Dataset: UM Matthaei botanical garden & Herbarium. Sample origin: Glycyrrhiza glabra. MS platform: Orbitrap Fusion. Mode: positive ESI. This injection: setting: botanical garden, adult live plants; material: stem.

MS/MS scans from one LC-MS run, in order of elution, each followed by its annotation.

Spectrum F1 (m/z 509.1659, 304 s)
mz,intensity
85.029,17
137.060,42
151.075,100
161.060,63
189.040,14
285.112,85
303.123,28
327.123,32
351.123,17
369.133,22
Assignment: Likely formula C24H28O12 ([M+H]+, ion C24H29O12+).
Assigned peaks: 85.029 C4H5O2+; 137.060 C8H9O2+; 151.075 C9H11O2+; 161.060 C10H9O2+; 189.040 C7H9O6+; 285.112 C17H17O4+; 303.123 C17H19O5+; 327.123 C19H19O5+; 351.123 C21H19O5+; 369.133 C21H21O6+

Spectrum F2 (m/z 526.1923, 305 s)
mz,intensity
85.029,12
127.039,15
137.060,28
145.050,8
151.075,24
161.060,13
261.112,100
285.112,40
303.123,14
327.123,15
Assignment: Likely formula C24H28O12 ([M+NH4]+, ion C24H32NO12+).
Assigned peaks: 85.029 C4H5O2+; 127.039 C6H7O3+; 137.060 C8H9O2+; 145.050 C6H9O4+; 151.075 C9H11O2+; 161.060 C10H9O2+; 261.112 C15H17O4+; 285.112 C17H17O4+; 303.123 C17H19O5+; 327.123 C19H19O5+

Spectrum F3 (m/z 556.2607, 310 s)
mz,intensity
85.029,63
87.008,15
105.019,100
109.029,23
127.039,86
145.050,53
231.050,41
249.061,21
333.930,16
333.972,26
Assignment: Likely formula C23H38O14 ([M+NH4]+, ion C23H42NO14+).
Assigned peaks: 85.029 C4H5O2+; 87.008 C3H3O3+; 105.019 C3H5O4+; 109.029 C6H5O2+; 127.039 C6H7O3+; 145.050 C6H9O4+; 231.050 C9H11O7+; 249.061 C9H13O8+

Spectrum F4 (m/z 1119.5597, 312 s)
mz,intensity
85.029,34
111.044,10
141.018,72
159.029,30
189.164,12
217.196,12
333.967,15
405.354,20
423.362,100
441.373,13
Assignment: Likely formula C54H86O24 ([M+H]+, ion C54H87O24+).
Assigned peaks: 85.029 C4H5O2+; 111.044 C6H7O2+; 141.018 C6H5O4+; 159.029 C6H7O5+; 189.164 C14H21+; 217.196 C16H25+; 333.967 C6H6O16+•; 423.362 C30H47O+; 441.373 C30H49O2+

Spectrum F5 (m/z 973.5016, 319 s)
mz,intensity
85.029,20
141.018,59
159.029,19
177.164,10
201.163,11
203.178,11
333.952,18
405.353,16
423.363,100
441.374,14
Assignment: Likely formula C48H76O20 ([M+H]+, ion C48H77O20+). Class: Prenol lipids.
Assigned peaks: 85.029 C4H5O2+; 141.018 C6H5O4+; 159.029 C6H7O5+; 177.164 C13H21+; 201.163 C15H21+; 405.353 C30H45+; 423.363 C30H47O+; 441.374 C30H49O2+
